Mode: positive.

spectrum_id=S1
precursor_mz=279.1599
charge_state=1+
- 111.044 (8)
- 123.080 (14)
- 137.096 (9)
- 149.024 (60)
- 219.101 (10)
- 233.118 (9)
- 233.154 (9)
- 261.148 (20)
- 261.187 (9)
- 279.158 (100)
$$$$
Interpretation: Likely formula C16H22O4 ([M+H]+, ion C16H23O4+). It comes off at 4 s.
Annotated peaks: 111.044 = C6H7O2+ | 123.080 = C8H11O+ | 137.096 = C9H13O+ | 149.024 = C8H5O3+ | 219.101 = C13H15O3+ | 233.118 = C14H17O3+ | 233.154 = C15H21O2+ | 261.148 = C16H21O3+ | 279.158 = C16H23O4+ precursor
Ranked candidates for C16H22O4 [M+H]+: Dibutyl phthalate, CCCCOC(=O)c1ccccc1C(=O)OCCCC: 0.17 | Octyl hydrogen phthalate, CCCCCCCCOC(=O)c1ccccc1C(=O)O: 0.04 | other: 0.79

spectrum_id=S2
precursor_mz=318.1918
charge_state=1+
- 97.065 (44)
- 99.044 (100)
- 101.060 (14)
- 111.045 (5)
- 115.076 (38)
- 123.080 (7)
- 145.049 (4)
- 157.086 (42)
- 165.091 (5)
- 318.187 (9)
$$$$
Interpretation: Likely formula C15H24O6 ([M+NH4]+, ion C15H28NO6+). It comes off at 7 s.
Annotated peaks: 97.065 = C6H9O+ | 99.044 = C5H7O2+ | 101.060 = C5H9O2+ | 111.045 = C6H7O2+ | 115.076 = C6H11O2+ | 123.080 = C8H11O+ | 145.049 = C6H9O4+ | 157.086 = C8H13O3+ | 165.091 = C10H13O2+

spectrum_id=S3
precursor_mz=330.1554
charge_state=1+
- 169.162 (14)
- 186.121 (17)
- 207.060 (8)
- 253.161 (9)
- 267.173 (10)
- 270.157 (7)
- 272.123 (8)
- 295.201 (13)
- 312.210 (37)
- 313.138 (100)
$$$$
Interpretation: Unknown. It comes off at 10 s.

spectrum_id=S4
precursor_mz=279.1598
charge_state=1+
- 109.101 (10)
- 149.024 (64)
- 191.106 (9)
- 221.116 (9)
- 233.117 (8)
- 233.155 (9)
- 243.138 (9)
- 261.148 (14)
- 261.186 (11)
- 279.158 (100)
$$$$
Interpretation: Likely formula C16H22O4 ([M+H]+, ion C16H23O4+). It comes off at 16 s.
Annotated peaks: 109.101 = C8H13+ | 149.024 = C8H5O3+ | 191.106 = C12H15O2+ | 233.117 = C14H17O3+ | 243.138 = C16H19O2+ | 261.148 = C16H21O3+ | 279.158 = C16H23O4+ precursor
Ranked candidates for C16H22O4 [M+H]+: Dibutyl phthalate, CCCCOC(=O)c1ccccc1C(=O)OCCCC: 0.17 | other: 0.83

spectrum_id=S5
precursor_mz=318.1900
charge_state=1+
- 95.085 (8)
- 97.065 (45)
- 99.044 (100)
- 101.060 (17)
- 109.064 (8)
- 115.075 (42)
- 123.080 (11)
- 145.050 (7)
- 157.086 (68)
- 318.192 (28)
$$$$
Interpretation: Likely formula C15H24O6 ([M+NH4]+, ion C15H28NO6+). It comes off at 23 s.
Annotated peaks: 95.085 = C7H11+ | 97.065 = C6H9O+ | 99.044 = C5H7O2+ | 101.060 = C5H9O2+ | 109.064 = C7H9O+ | 115.075 = C6H11O2+ | 123.080 = C8H11O+ | 145.050 = C6H9O4+ | 157.086 = C8H13O3+ | 318.192 = C15H28NO6+ precursor

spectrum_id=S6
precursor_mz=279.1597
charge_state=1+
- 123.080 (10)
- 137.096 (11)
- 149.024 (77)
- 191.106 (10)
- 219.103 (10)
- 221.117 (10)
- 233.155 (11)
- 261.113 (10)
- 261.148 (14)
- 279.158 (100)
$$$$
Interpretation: Composition C16H23O4+; not identified further. It comes off at 29 s.
Annotated peaks: 123.080 = C8H11O+ | 137.096 = C9H13O+ | 149.024 = C8H5O3+ | 219.103 = C13H15O3+ | 221.117 = C13H17O3+ | 233.155 = C15H21O2+ | 261.148 = C16H21O3+ | 279.158 = C16H23O4+ precursor

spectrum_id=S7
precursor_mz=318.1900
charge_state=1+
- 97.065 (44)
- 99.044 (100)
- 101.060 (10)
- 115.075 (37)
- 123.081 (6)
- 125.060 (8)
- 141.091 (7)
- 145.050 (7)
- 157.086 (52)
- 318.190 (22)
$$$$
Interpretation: Likely formula C15H24O6 ([M+NH4]+, ion C15H28NO6+). It comes off at 35 s.
Annotated peaks: 97.065 = C6H9O+ | 99.044 = C5H7O2+ | 101.060 = C5H9O2+ | 115.075 = C6H11O2+ | 123.081 = C8H11O+ | 125.060 = C7H9O2+ | 141.091 = C8H13O2+ | 145.050 = C6H9O4+ | 157.086 = C8H13O3+ | 318.190 = C15H28NO6+ precursor

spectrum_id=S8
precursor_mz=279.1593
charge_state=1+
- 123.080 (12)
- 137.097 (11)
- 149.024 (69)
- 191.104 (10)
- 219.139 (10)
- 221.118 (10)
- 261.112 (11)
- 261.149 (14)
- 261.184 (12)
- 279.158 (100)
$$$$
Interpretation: Likely formula C16H22O4 ([M+H]+, ion C16H23O4+). It comes off at 41 s.
Annotated peaks: 123.080 = C8H11O+ | 137.097 = C9H13O+ | 149.024 = C8H5O3+ | 219.139 = C14H19O2+ | 221.118 = C13H17O3+ | 261.149 = C16H21O3+ | 279.158 = C16H23O4+ precursor
Ranked candidates for C16H22O4 [M+H]+: Dibutyl phthalate, CCCCOC(=O)c1ccccc1C(=O)OCCCC: 0.14 | bis(prop-2-enyl) (2E,3E)-2,3-di(propylidene)butanedioate, C=CCOC(=O)C(=CCC)C(=CCC)C(=O)OCC=C: 0.05 | other: 0.81

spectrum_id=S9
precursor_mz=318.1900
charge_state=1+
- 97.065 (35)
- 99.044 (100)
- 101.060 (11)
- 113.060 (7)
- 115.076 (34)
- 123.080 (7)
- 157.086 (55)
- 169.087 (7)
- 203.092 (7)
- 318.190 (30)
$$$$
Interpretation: Likely formula C15H24O6 ([M+NH4]+, ion C15H28NO6+). It comes off at 46 s.
Annotated peaks: 97.065 = C6H9O+ | 99.044 = C5H7O2+ | 101.060 = C5H9O2+ | 113.060 = C6H9O2+ | 115.076 = C6H11O2+ | 123.080 = C8H11O+ | 157.086 = C8H13O3+ | 169.087 = C9H13O3+ | 203.092 = C9H15O5+ | 318.190 = C15H28NO6+ precursor

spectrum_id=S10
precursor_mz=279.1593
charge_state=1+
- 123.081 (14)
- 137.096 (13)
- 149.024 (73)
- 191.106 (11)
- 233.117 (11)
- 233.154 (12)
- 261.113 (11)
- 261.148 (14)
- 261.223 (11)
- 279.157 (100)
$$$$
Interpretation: Likely formula C16H22O4 ([M+H]+, ion C16H23O4+). It comes off at 52 s.
Annotated peaks: 123.081 = C8H11O+ | 137.096 = C9H13O+ | 149.024 = C8H5O3+ | 233.154 = C15H21O2+ | 279.157 = C16H23O4+ precursor
Ranked candidates for C16H22O4 [M+H]+: Dibutyl phthalate, CCCCOC(=O)c1ccccc1C(=O)OCCCC: 0.14 | Octyl hydrogen phthalate, CCCCCCCCOC(=O)c1ccccc1C(=O)O: 0.04 | other: 0.82

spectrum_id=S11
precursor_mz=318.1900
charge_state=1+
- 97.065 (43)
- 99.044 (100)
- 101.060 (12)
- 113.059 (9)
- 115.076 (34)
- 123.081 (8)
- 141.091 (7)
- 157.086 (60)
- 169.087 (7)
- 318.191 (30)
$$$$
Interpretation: Likely formula C15H24O6 ([M+NH4]+, ion C15H28NO6+). It comes off at 57 s.
Annotated peaks: 97.065 = C6H9O+ | 99.044 = C5H7O2+ | 101.060 = C5H9O2+ | 113.059 = C6H9O2+ | 115.076 = C6H11O2+ | 123.081 = C8H11O+ | 141.091 = C8H13O2+ | 157.086 = C8H13O3+ | 169.087 = C9H13O3+ | 318.191 = C15H28NO6+ precursor

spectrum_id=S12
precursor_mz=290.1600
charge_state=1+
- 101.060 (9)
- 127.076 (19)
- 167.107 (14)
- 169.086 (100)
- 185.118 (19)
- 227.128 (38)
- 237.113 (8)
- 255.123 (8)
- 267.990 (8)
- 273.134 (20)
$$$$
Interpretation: Composition C13H24NO6+; not identified further. It comes off at 61 s.
Annotated peaks: 101.060 = C5H9O2+ | 127.076 = C7H11O2+ | 167.107 = C10H15O2+ | 169.086 = C9H13O3+ | 185.118 = C10H17O3+ | 227.128 = C12H19O4+ | 237.113 = C13H17O4+ | 255.123 = C13H19O5+ | 273.134 = C13H21O6+

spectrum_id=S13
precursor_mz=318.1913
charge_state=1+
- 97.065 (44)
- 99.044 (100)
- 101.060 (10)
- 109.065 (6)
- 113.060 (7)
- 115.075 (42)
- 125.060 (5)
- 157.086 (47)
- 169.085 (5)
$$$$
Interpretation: Likely formula C15H24O6 ([M+NH4]+, ion C15H28NO6+). It comes off at 70 s.
Annotated peaks: 97.065 = C6H9O+ | 99.044 = C5H7O2+ | 101.060 = C5H9O2+ | 109.065 = C7H9O+ | 113.060 = C6H9O2+ | 115.075 = C6H11O2+ | 125.060 = C7H9O2+ | 157.086 = C8H13O3+ | 169.085 = C9H13O3+

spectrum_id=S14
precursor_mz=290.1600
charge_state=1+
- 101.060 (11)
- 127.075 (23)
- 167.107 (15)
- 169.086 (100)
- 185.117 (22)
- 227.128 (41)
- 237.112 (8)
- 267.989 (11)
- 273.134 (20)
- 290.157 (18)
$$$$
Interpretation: Composition C13H24NO6+; not identified further. It comes off at 71 s.
Annotated peaks: 101.060 = C5H9O2+ | 127.075 = C7H11O2+ | 167.107 = C10H15O2+ | 169.086 = C9H13O3+ | 185.117 = C10H17O3+ | 227.128 = C12H19O4+ | 237.112 = C13H17O4+ | 273.134 = C13H21O6+ | 290.157 = C13H24NO6+ precursor

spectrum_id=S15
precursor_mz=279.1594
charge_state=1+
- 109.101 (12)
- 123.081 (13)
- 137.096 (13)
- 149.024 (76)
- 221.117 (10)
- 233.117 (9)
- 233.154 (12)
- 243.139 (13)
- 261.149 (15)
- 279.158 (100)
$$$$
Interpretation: Composition C16H23O4+; not identified further. It comes off at 79 s.
Annotated peaks: 109.101 = C8H13+ | 123.081 = C8H11O+ | 137.096 = C9H13O+ | 149.024 = C8H5O3+ | 221.117 = C13H17O3+ | 233.117 = C14H17O3+ | 233.154 = C15H21O2+ | 243.139 = C16H19O2+ | 261.149 = C16H21O3+ | 279.158 = C16H23O4+ precursor

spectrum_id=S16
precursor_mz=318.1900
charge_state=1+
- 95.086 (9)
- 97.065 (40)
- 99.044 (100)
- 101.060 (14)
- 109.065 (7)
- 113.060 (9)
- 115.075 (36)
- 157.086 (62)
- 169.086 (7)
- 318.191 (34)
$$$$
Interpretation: Likely formula C15H24O6 ([M+NH4]+, ion C15H28NO6+). It comes off at 82 s.
Annotated peaks: 95.086 = C7H11+ | 97.065 = C6H9O+ | 99.044 = C5H7O2+ | 101.060 = C5H9O2+ | 109.065 = C7H9O+ | 113.060 = C6H9O2+ | 115.075 = C6H11O2+ | 157.086 = C8H13O3+ | 169.086 = C9H13O3+ | 318.191 = C15H28NO6+ precursor

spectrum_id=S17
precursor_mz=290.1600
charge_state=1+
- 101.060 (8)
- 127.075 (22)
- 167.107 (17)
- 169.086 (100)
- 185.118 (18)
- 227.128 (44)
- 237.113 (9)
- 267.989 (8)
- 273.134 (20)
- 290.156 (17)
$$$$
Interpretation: Composition C13H24NO6+; not identified further. It comes off at 85 s.
Annotated peaks: 101.060 = C5H9O2+ | 127.075 = C7H11O2+ | 167.107 = C10H15O2+ | 169.086 = C9H13O3+ | 185.118 = C10H17O3+ | 227.128 = C12H19O4+ | 237.113 = C13H17O4+ | 273.134 = C13H21O6+

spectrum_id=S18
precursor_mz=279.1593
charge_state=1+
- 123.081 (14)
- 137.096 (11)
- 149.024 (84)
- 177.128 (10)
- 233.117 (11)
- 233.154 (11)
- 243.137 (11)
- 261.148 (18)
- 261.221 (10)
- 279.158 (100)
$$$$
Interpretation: Likely formula C16H22O4 ([M+H]+, ion C16H23O4+). It comes off at 90 s.
Annotated peaks: 123.081 = C8H11O+ | 137.096 = C9H13O+ | 149.024 = C8H5O3+ | 177.128 = C12H17O+ | 233.154 = C15H21O2+ | 279.158 = C16H23O4+ precursor
Ranked candidates for C16H22O4 [M+H]+: Dibutyl phthalate, CCCCOC(=O)c1ccccc1C(=O)OCCCC: 0.17 | Octyl hydrogen phthalate, CCCCCCCCOC(=O)c1ccccc1C(=O)O: 0.06 | other: 0.77

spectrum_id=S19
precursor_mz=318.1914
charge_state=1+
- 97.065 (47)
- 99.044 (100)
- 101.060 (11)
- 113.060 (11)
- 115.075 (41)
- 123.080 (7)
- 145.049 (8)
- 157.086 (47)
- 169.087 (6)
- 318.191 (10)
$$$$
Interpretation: Likely formula C15H24O6 ([M+NH4]+, ion C15H28NO6+). It comes off at 95 s.
Annotated peaks: 97.065 = C6H9O+ | 99.044 = C5H7O2+ | 101.060 = C5H9O2+ | 113.060 = C6H9O2+ | 115.075 = C6H11O2+ | 123.080 = C8H11O+ | 145.049 = C6H9O4+ | 157.086 = C8H13O3+ | 169.087 = C9H13O3+ | 318.191 = C15H28NO6+ precursor

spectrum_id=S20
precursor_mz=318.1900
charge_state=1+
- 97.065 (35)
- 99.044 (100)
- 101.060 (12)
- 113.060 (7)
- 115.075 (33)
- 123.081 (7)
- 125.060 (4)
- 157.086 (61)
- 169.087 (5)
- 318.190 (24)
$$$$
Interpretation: Likely formula C15H24O6 ([M+NH4]+, ion C15H28NO6+). It comes off at 107 s.
Annotated peaks: 97.065 = C6H9O+ | 99.044 = C5H7O2+ | 101.060 = C5H9O2+ | 113.060 = C6H9O2+ | 115.075 = C6H11O2+ | 123.081 = C8H11O+ | 125.060 = C7H9O2+ | 157.086 = C8H13O3+ | 169.087 = C9H13O3+ | 318.190 = C15H28NO6+ precursor

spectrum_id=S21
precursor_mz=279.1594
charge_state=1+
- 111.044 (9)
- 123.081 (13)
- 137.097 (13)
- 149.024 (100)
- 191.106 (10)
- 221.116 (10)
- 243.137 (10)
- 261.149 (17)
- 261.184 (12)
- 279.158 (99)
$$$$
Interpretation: Composition C16H23O4+; not identified further. Class: Benzene and substituted derivatives. It comes off at 113 s.
Annotated peaks: 111.044 = C6H7O2+ | 123.081 = C8H11O+ | 137.097 = C9H13O+ | 149.024 = C8H5O3+ | 191.106 = C12H15O2+ | 261.149 = C16H21O3+ | 279.158 = C16H23O4+ precursor

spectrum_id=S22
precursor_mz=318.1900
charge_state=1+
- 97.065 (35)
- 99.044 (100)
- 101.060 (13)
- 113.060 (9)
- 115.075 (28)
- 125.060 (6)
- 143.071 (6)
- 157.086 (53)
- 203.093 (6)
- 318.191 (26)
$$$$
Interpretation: Likely formula C15H24O6 ([M+NH4]+, ion C15H28NO6+). It comes off at 120 s.
Annotated peaks: 97.065 = C6H9O+ | 99.044 = C5H7O2+ | 101.060 = C5H9O2+ | 113.060 = C6H9O2+ | 115.075 = C6H11O2+ | 125.060 = C7H9O2+ | 143.071 = C7H11O3+ | 157.086 = C8H13O3+ | 318.191 = C15H28NO6+ precursor

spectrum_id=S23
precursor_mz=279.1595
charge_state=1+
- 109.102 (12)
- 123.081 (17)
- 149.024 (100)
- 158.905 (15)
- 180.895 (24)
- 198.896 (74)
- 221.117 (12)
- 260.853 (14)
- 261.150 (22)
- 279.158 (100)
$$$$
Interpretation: Composition C16H23O4+; not identified further. Class: Benzene and substituted derivatives. It comes off at 126 s.
Annotated peaks: 109.102 = C8H13+ | 123.081 = C8H11O+ | 149.024 = C8H5O3+ | 221.117 = C13H17O3+ | 261.150 = C16H21O3+ | 279.158 = C16H23O4+ precursor
Ranked candidates for C16H22O4 [M+H]+: Octyl hydrogen phthalate, CCCCCCCCOC(=O)c1ccccc1C(=O)O: 0.04 | Dibutyl phthalate, CCCCOC(=O)c1ccccc1C(=O)OCCCC: 0.03 | Diisobutyl phthalate, CC(C)COC(=O)c1ccccc1C(=O)OCC(C)C: 0.03 | other: 0.90

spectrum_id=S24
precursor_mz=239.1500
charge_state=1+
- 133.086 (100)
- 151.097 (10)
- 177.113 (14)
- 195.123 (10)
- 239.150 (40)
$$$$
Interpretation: C10H22O6, seen as [M+H]+; assigned to pentaethylene glycol, OCCOCCOCCOCCOCCO. Class: Organooxygen compounds. It comes off at 144 s.
Annotated peaks: 133.086 = C6H13O3+ | 151.097 = C6H15O4+ | 177.113 = C8H17O4+ | 195.123 = C8H19O5+ | 239.150 = C10H23O6+ precursor
Ranked candidates for C10H22O6 [M+H]+: pentaethylene glycol, OCCOCCOCCOCCOCCO: 0.93 | other: 0.07

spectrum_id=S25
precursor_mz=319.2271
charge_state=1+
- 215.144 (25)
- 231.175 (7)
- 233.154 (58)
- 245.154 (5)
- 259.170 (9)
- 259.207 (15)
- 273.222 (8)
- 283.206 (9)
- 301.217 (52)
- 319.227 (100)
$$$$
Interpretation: Composition C20H31O3+; not identified further. It comes off at 187 s.
Annotated peaks: 215.144 = C15H19O+ | 231.175 = C16H23O+ | 233.154 = C15H21O2+ | 245.154 = C16H21O2+ | 259.170 = C17H23O2+ | 259.207 = C18H27O+ | 273.222 = C19H29O+ | 283.206 = C20H27O+ | 301.217 = C20H29O2+ | 319.227 = C20H31O3+ precursor

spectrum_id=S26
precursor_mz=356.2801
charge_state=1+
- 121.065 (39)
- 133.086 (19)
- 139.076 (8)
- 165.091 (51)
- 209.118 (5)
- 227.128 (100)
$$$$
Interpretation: Composition C20H38NO4+; not identified further. Class: Benzene and substituted derivatives. It comes off at 240 s.
Annotated peaks: 121.065 = C8H9O+ | 139.076 = C8H11O2+ | 165.091 = C10H13O2+ | 227.128 = C12H19O4+

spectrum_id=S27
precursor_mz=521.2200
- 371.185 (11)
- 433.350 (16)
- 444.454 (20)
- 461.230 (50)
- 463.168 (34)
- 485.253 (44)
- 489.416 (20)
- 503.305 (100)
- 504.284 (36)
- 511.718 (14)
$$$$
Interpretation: Unknown. It comes off at 265 s.

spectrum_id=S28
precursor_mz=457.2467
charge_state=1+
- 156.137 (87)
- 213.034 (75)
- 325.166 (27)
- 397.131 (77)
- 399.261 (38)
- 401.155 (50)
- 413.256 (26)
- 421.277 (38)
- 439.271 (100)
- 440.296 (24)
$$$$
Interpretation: Not annotated. It comes off at 315 s.

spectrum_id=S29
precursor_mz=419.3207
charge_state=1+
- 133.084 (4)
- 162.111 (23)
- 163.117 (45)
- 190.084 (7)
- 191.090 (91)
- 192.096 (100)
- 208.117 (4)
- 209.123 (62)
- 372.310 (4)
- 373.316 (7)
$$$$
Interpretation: No confident match or formula. It comes off at 339 s.

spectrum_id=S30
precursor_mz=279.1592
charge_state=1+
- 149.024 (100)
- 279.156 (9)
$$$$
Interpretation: [M+H]+ of Dibutyl phthalate (C16H22O4); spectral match. CCCCOC(=O)c1ccccc1C(=O)OCCCC Regioisomers cannot be ruled out by MS2. Class: Benzenoids > Benzene and substituted derivatives. It comes off at 340 s.
Annotated peaks: 149.024 = C8H5O3+ | 279.156 = C16H23O4+ precursor

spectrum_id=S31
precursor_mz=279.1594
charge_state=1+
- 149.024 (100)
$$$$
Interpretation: Likely formula C16H22O4 ([M+H]+, ion C16H23O4+). Class: Benzene and substituted derivatives. It comes off at 375 s.
Annotated peaks: 149.024 = C8H5O3+
Ranked candidates for C16H22O4 [M+H]+: Diisobutyl phthalate, CC(C)COC(=O)c1ccccc1C(=O)OCC(C)C: 0.30 | Dibutyl phthalate, CCCCOC(=O)c1ccccc1C(=O)OCCCC: 0.08 | Octyl hydrogen phthalate, CCCCCCCCOC(=O)c1ccccc1C(=O)O: 0.06 | other: 0.56

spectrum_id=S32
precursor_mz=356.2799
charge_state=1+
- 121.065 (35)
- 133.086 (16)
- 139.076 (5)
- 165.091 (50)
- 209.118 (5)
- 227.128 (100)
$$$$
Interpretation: Composition C20H38NO4+; not identified further. Class: Benzene and substituted derivatives. It comes off at 376 s.
Annotated peaks: 121.065 = C8H9O+ | 139.076 = C8H11O2+ | 165.091 = C10H13O2+ | 227.128 = C12H19O4+

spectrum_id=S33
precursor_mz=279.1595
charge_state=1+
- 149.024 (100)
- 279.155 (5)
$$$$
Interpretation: Likely formula C16H22O4 ([M+H]+, ion C16H23O4+). Class: Benzene and substituted derivatives. It comes off at 398 s.
Annotated peaks: 149.024 = C8H5O3+
Ranked candidates for C16H22O4 [M+H]+: Dibutyl phthalate, CCCCOC(=O)c1ccccc1C(=O)OCCCC: 0.29 | Diisobutyl phthalate, CC(C)COC(=O)c1ccccc1C(=O)OCC(C)C: 0.09 | Octyl hydrogen phthalate, CCCCCCCCOC(=O)c1ccccc1C(=O)O: 0.07 | Butyl isobutyl phthalate, CCCCOC(=O)c1ccccc1C(=O)OCC(C)C: 0.03 | other: 0.52

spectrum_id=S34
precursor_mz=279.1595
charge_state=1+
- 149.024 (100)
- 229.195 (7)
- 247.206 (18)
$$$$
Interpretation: Likely formula C16H22O4 ([M+H]+, ion C16H23O4+). Class: Benzene and substituted derivatives. It comes off at 410 s.
Annotated peaks: 149.024 = C8H5O3+
Ranked candidates for C16H22O4 [M+H]+: Dibutyl phthalate, CCCCOC(=O)c1ccccc1C(=O)OCCCC: 0.19 | Diisobutyl phthalate, CC(C)COC(=O)c1ccccc1C(=O)OCC(C)C: 0.07 | Octyl hydrogen phthalate, CCCCCCCCOC(=O)c1ccccc1C(=O)O: 0.05 | other: 0.69

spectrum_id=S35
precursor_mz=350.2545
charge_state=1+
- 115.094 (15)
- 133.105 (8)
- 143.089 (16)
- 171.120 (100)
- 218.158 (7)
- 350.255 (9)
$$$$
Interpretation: No annotation. It comes off at 441 s.

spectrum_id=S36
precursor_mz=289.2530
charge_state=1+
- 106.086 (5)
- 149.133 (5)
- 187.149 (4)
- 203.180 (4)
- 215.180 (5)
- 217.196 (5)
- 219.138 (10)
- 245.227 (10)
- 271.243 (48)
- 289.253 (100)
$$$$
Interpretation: Composition C20H33O+; not identified further. It comes off at 442 s.
Annotated peaks: 149.133 = C11H17+ | 187.149 = C14H19+ | 203.180 = C15H23+ | 215.180 = C16H23+ | 217.196 = C16H25+ | 245.227 = C18H29+ | 271.243 = C20H31+ | 289.253 = C20H33O+ precursor

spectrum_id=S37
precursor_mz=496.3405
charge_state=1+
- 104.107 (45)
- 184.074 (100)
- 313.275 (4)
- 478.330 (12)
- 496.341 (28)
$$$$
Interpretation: lysophosphatidylcholine; LPC 16:0; C24H50NO7P; [M+H]+. Branching and the place of the chain on the backbone are not determined. It comes off at 445 s.
Annotated peaks: 104.107 = C5H14NO+ | 184.074 = C5H15NO4P+ | 313.275 = C19H37O3+ | 478.330 = C24H49NO6P+ | 496.341 = C24H51NO7P+ precursor

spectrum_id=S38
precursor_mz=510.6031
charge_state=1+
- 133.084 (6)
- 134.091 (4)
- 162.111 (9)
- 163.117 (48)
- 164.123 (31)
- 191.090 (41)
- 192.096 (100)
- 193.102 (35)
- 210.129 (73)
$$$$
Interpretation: Unknown. It comes off at 460 s.

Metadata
Organism: Homo sapiens
Instrument: LTQ Velos ETD
Sample metadata: method: LC-MS/MS lipidomics, positive mode; material: cerebrospinal fluid; clinical group: reference population, no known metabolic disease
Project: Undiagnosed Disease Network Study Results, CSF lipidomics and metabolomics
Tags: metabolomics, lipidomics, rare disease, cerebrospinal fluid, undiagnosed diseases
